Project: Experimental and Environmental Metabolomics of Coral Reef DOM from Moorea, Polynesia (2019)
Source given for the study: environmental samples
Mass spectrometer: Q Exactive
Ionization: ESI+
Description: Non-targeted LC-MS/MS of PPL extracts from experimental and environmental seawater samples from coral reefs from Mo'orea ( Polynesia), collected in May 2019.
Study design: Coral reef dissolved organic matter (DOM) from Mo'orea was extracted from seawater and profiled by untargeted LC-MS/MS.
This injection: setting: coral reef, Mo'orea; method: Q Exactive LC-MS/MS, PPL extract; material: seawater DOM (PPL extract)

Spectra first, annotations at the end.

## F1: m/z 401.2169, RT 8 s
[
83.0493;11 "C5H7O+"
101.0598;38 "C5H9O2+"
111.0441;74 "C6H7O2+"
129.0546;80 "C6H9O3+"
147.0652;42 "C6H11O4+"
183.1016;34 "C10H15O3+"
201.1121;100 "C10H17O4+"
255.1593;6 "C14H23O4+"
329.1592;4
401.2177;5 "C20H33O8+ precursor"
]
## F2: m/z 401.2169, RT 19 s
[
83.0493;11 "C5H7O+"
101.0598;36 "C5H9O2+"
111.0441;72 "C6H7O2+"
129.0546;72 "C6H9O3+"
147.0652;41 "C6H11O4+"
183.1016;34 "C10H15O3+"
201.1122;100 "C10H17O4+"
255.1597;6 "C14H23O4+"
311.1498;2
329.1594;4
401.2188;5 "C20H33O8+ precursor"
]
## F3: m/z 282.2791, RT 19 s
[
79.0544;6
81.0701;30 "C6H9+"
83.0857;44 "C6H11+"
85.0647;3
85.1011;8 "C6H13+"
86.0601;6 "C4H8NO+"
93.0699;14 "C7H9+"
95.0856;37 "C7H11+"
97.0650;14 "C6H9O+"
97.1013;44 "C7H13+"
100.0759;14 "C5H10NO+"
107.0857;14 "C8H11+"
109.1013;21 "C8H13+"
111.0806;17 "C7H11O+"
111.1168;19 "C8H15+"
114.0914;21 "C6H12NO+"
121.1013;20 "C9H13+"
123.1169;11 "C9H15+"
125.0960;9 "C8H13O+"
125.1325;7 "C9H17+"
128.1070;8 "C7H14NO+"
135.1168;25 "C10H15+"
137.1326;5 "C10H17+"
139.1119;6 "C9H15O+"
142.1229;5 "C8H16NO+"
149.1328;19 "C11H17+"
151.1482;6 "C11H19+"
153.1273;5 "C10H17O+"
163.1483;11
165.1643;4 "C12H21+"
170.1536;3 "C10H20NO+"
177.1635;5
191.1786;4
247.2421;41 "C18H31+ loss of H2O + NH3"
265.2531;38 "C18H33O+ loss of NH3"
282.2792;100 "C18H36NO+ precursor"
]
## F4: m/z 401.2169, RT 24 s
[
83.0493;10 "C5H7O+"
101.0597;36 "C5H9O2+"
111.0441;68 "C6H7O2+"
129.0546;71 "C6H9O3+"
147.0652;38 "C6H11O4+"
183.1016;31 "C10H15O3+"
201.1121;100 "C10H17O4+"
255.1591;7 "C14H23O4+"
311.1491;2
329.1601;3
401.2173;5 "C20H33O8+ precursor"
]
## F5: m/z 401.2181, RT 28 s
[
83.0493;11 "C5H7O+"
101.0598;36 "C5H9O2+"
111.0442;72 "C6H7O2+"
129.0547;66 "C6H9O3+"
147.0652;42 "C6H11O4+"
183.1017;32 "C10H15O3+"
201.1122;100 "C10H17O4+"
255.1604;7
329.1600;4
401.2180;4 "C20H33O8+ precursor"
]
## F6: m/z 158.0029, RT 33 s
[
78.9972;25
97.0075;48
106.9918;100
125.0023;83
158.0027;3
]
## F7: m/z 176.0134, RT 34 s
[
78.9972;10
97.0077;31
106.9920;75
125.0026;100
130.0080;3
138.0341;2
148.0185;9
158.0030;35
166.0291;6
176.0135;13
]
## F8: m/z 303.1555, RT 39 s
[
120.0808;1
124.0757;1
135.0917;1
136.0994;1
148.0758;1
151.0867;1 "C8H11N2O+"
165.1024;3 "C9H13N2O+"
169.0974;1
172.0844;2
180.1020;1 "C10H14NO2+"
183.0769;1 "C8H11N2O3+"
183.1130;3 "C9H15N2O2+"
186.1000;11
187.0841;2
197.0923;4 "C9H13N2O3+"
199.1077;2 "C9H15N2O3+"
200.1156;5
211.1078;4 "C10H15N2O3+ loss of C3H8O3"
212.1159;2
213.1230;1
225.0872;1
226.1310;1
227.1035;1
227.1390;3 "C11H19N2O3+ loss of C2H4O3"
238.0949;2
239.1021;1
244.1035;1
244.1419;9
245.1135;1 "C10H17N2O5+ loss of C3H6O"
252.1103;1
256.1055;4 "C11H16N2O5+•"
257.1497;1 "C12H21N2O4+ loss of CH2O2"
259.1290;20 "C11H19N2O5+ loss of C2H4O"
270.1211;3 "C12H18N2O5+•"
288.1319;3 "C12H20N2O6+•"
303.1557;100 "C13H23N2O6+ precursor"
]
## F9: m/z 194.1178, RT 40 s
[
85.0277;1 "C4H5O2+"
99.0440;1 "C5H7O2+ loss of C6H9N"
108.0809;1 "C7H10N+ loss of C4H6O2"
115.0754;2 "C6H11O2+ loss of C5H5N"
120.0810;1 "C8H10N+ loss of C3H6O2"
121.0886;6 "C8H11N+•"
127.0391;2
134.0964;1 "C9H12N+ loss of C2H4O2"
135.0441;4 "C8H7O2+ loss of C3H9N"
136.1120;1 "C9H14N+ loss of C2H2O2"
138.0656;1
148.0752;1 "C9H10NO+ loss of C2H6O"
148.1120;2 "C10H14N+ loss of CH2O2"
150.1279;1 "C10H16N+ loss of CO2"
152.0708;1 "C8H10NO2+ loss of C3H6"
162.0914;3 "C10H12NO+ loss of CH4O"
176.0712;1
176.1070;12 "C11H14NO+ loss of H2O"
176.1425;1
194.1180;100 "C11H16NO2+ precursor"
]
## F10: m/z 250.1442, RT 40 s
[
100.0757;1 "C5H10NO+"
146.0964;1 "C10H12N+"
150.0917;1 "C9H12NO+"
160.1123;1 "C11H14N+ loss of C3H6O3"
162.0914;1 "C10H12NO+ loss of C4H8O2"
172.1111;1
176.1069;2 "C11H14NO+ loss of C3H6O2"
186.1272;1 "C13H16N+ loss of CH2O2 + H2O"
188.1070;1 "C12H14NO+ loss of C2H6O2"
188.1425;1 "C13H18N+ loss of CH2O3"
190.0860;1 "C11H12NO2+ loss of C3H8O"
190.1225;2 "C12H16NO+ loss of C2H4O2"
192.1018;1 "C11H14NO2+ loss of C3H6O"
204.1023;2 "C12H14NO2+ loss of C2H6O"
204.1384;1 "C13H18NO+ loss of CH2O2"
206.1171;1 "C12H16NO2+ loss of C2H4O"
214.1236;1 "C14H16NO+ loss of 2 H2O"
218.1184;1 "C13H16NO2+ loss of CH4O"
232.0990;4
232.1338;4 "C14H18NO2+ loss of H2O"
232.1515;1
232.1711;1
250.1442;100 "C14H20NO3+ precursor"
]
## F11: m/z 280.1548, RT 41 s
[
85.0285;7 "C4H5O2+"
98.0599;1 "C5H8NO+"
110.0966;1 "C7H12N+"
120.0808;1 "C8H10N+"
134.0963;1 "C9H12N+"
136.0755;1 "C8H10NO+"
138.1278;1 "C9H16N+"
147.0916;2
150.0918;1 "C9H12NO+"
157.0498;2 "C7H9O4+"
165.1024;2
176.1073;1
182.1179;2 "C10H16NO2+ loss of C5H6O2"
192.1010;1
194.1173;1 "C11H16NO2+ loss of C4H6O2"
202.0878;1
202.1233;1 "C13H16NO+ loss of C2H6O3"
204.1017;1
206.1173;1 "C12H16NO2+ loss of C3H6O2"
208.1324;1 "C12H18NO2+ loss of C3H4O2"
216.1229;16 "C10H18NO4+ loss of C5H4"
218.1172;1 "C13H16NO2+ loss of C2H6O2"
220.0980;1 "C12H14NO3+ loss of C3H8O"
220.1333;2 "C13H18NO2+ loss of C2H4O2"
222.1127;3 "C12H16NO3+ loss of C3H6O"
234.1117;1 "C13H16NO3+ loss of C2H6O"
234.1494;2 "C14H20NO2+ loss of CH2O2"
236.1621;1
244.0962;1
244.1364;1
248.0911;2
257.0608;1
262.1046;5
262.1448;2 "C15H20NO3+ loss of H2O"
262.1805;2
280.1546;100 "C15H22NO4+ precursor"
]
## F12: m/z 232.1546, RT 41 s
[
85.0285;100 "C4H5O2+"
99.0441;12 "C5H7O2+"
144.1020;3
173.0809;21 "C8H13O4+ loss of C3H9N"
232.1581;34
]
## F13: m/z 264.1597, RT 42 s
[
75.0266;10
85.0285;41 "C4H5O2+"
103.0213;5
121.0319;2
130.0864;1
135.0474;1
144.0656;3 "C6H10NO3+"
144.1018;2 "C7H14NO2+"
150.1278;1
160.1121;1
176.1068;1
190.0864;1
190.1226;1
200.1067;1
202.1071;1
202.1242;1
204.1019;1
204.1381;1
205.0531;6
218.1176;3 "C13H16NO2+ loss of C2H6O"
218.1525;1
220.1324;2 "C13H18NO2+ loss of C2H4O"
228.1030;1
232.0977;1
246.1121;10
246.1506;3
264.1591;100 "C15H22NO3+ precursor"
]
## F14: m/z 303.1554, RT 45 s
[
80.9481;5
82.9451;3
120.0808;1
124.0758;1
135.0918;1
136.0994;1
137.0710;1
138.0913;1
148.0758;1
151.0865;1 "C8H11N2O+"
165.1024;4 "C9H13N2O+"
178.0501;1
180.1023;1
182.1050;1
183.1131;4 "C9H15N2O2+"
186.1000;12
187.0840;3
197.0922;3 "C9H13N2O3+"
199.1078;2 "C9H15N2O3+"
200.1156;8
209.0934;1
211.1080;2 "C10H15N2O3+ loss of C3H8O3"
212.1167;1
225.1234;1
226.1314;2
227.1385;1
238.0943;1
239.1027;1
244.1042;1
244.1418;10
252.1107;1
256.1053;2
259.1289;26 "C11H19N2O5+ loss of C2H4O"
270.1212;3 "C12H18N2O5+•"
288.1318;3 "C12H20N2O6+•"
303.1559;100 "C13H23N2O6+ precursor"
]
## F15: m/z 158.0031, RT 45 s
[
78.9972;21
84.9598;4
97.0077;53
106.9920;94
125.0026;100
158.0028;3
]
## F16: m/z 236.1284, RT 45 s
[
80.9479;2
82.9456;1
84.0445;2 "C4H6NO+"
85.0289;1 "C4H5O2+"
87.0446;1 "C4H7O2+"
91.0549;1 "C7H7+"
97.0290;1 "C5H5O2+"
100.0761;1 "C5H10NO+"
100.1120;3 "C6H14N+"
101.0603;1 "C5H9O2+"
111.0445;2 "C6H7O2+"
121.0761;2
126.0550;4 "C6H8NO2+"
129.0555;1 "C6H9O3+"
136.0768;1 "C8H10NO+"
138.0549;4 "C7H8NO2+ loss of C6H10O"
141.0555;1 "C7H9O3+ loss of C6H9N"
144.0656;2 "C6H10NO3+ loss of C7H8"
144.1020;3 "C7H14NO2+ loss of C6H4O"
159.0659;1
162.0921;1 "C10H12NO+ loss of C3H6O2"
165.0911;2 "C10H13O2+ loss of C3H5NO"
168.0667;2
172.1130;1 "C12H14N+ loss of CH2O2 + H2O"
174.1285;1 "C12H16N+ loss of CH2O3"
176.0917;2
176.1082;3
190.0856;2 "C11H12NO2+ loss of C2H6O"
190.1229;3 "C12H16NO+ loss of CH2O2"
192.1025;2 "C11H14NO2+ loss of C2H4O"
200.1087;2
212.9406;4
218.0832;2
218.1180;10 "C13H16NO2+ loss of H2O"
218.1555;2
236.1297;100 "C13H18NO3+ precursor"
]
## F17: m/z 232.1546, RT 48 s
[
85.0286;100 "C4H5O2+"
98.0602;2
99.0441;10 "C5H7O2+"
140.0706;2
144.1019;3
170.0813;4 "C8H12NO3+ loss of C3H10O"
173.0810;20 "C8H13O4+ loss of C3H9N"
196.0971;2
208.9551;5
232.1534;43 "C11H22NO4+ precursor"
]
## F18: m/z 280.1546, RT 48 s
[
83.0492;1
85.0286;16 "C4H5O2+"
87.0441;1
98.0602;1
110.0602;1
111.0440;1
124.0757;1
138.1277;1
139.0387;1
150.0913;1
157.0497;3 "C7H9O4+"
162.0913;1
164.9204;1
182.1172;1
192.1020;1
194.1174;1
216.1232;36 "C10H18NO4+ loss of C5H4"
218.1175;1
220.0974;1
220.1337;2 "C13H18NO2+ loss of C2H4O2"
222.1130;1
234.1107;1
234.1494;1
244.0955;1
244.1180;1
248.0911;1
248.1129;2
262.1075;3
262.1273;2
262.1472;1
262.1813;1
263.1010;1
280.1551;100 "C15H22NO4+ precursor"
]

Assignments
F1 (401.2169): Ion formula C20H33O8+; adduct and structure open. Likely class: Carboxylic acids and derivatives.
F2 (401.2169): Ion formula C20H33O8+; adduct and structure open. Likely class: Carboxylic acids and derivatives.
F3 (282.2791): Lipid FA 18:1 amide (C18H35NO, [M+H]+), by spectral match. (fatty acid amide)
F4 (401.2169): Ion formula C20H33O8+; adduct and structure open. Likely class: Carboxylic acids and derivatives.
F5 (401.2181): Ion formula C20H33O8+; adduct and structure open. Likely class: Carboxylic acids and derivatives.
F6 (158.0029): No confident match or formula.
F7 (176.0134): No confident match or formula.
F8 (303.1555): Likely formula C13H22N2O6 ([M+H]+, ion C13H23N2O6+). Likely class: Carboxylic acids and derivatives.
Structure candidates for C13H22N2O6 [M+H]+, most likely first: CN=C1CC(O)(CO)CC(NC(C(=O)O)C(C)O)=C1OC (38%) | COC1=C(NCC(C)O)CC(O)(CO)CC1=NCC(=O)O (14%) | Palythinol, COC1=C(NC(C)CO)CC(O)(CO)CC1=NCC(=O)O (10%) | something else (38%)
F9 (194.1178): Ion formula C11H16NO2+; adduct and structure open.
F10 (250.1442): Ion formula C14H20NO3+; adduct and structure open.
F11 (280.1548): Ion formula C15H22NO4+; adduct and structure open.
F12 (232.1546): Ion formula C11H22NO4+; adduct and structure open.
F13 (264.1597): Ion formula C15H22NO3+; adduct and structure open.
F14 (303.1554): Likely formula C13H22N2O6 ([M+H]+, ion C13H23N2O6+). Likely class: Carboxylic acids and derivatives.
Structure candidates for C13H22N2O6 [M+H]+, most likely first: CN=C1CC(O)(CO)CC(NC(C(=O)O)C(C)O)=C1OC (39%) | COC1=C(NCC(C)O)CC(O)(CO)CC1=NCC(=O)O (14%) | Palythinol, COC1=C(NC(C)CO)CC(O)(CO)CC1=NCC(=O)O (10%) | something else (37%)
F15 (158.0031): Unassigned.
F16 (236.1284): Ion formula C13H18NO3+; adduct and structure open.
Structure candidates for C13H17NO3 [M+H]+, most likely first: Virosine B, O=C1C=C2CC3C(O)CC2(O1)C1CCCCN31 (14%) | something else (86%)
F17 (232.1546): CAR 4:0, C11H21NO4, [M+H]+; acylcarnitine by its class-specific fragments.
F18 (280.1546): Ion formula C15H22NO4+; adduct and structure open.
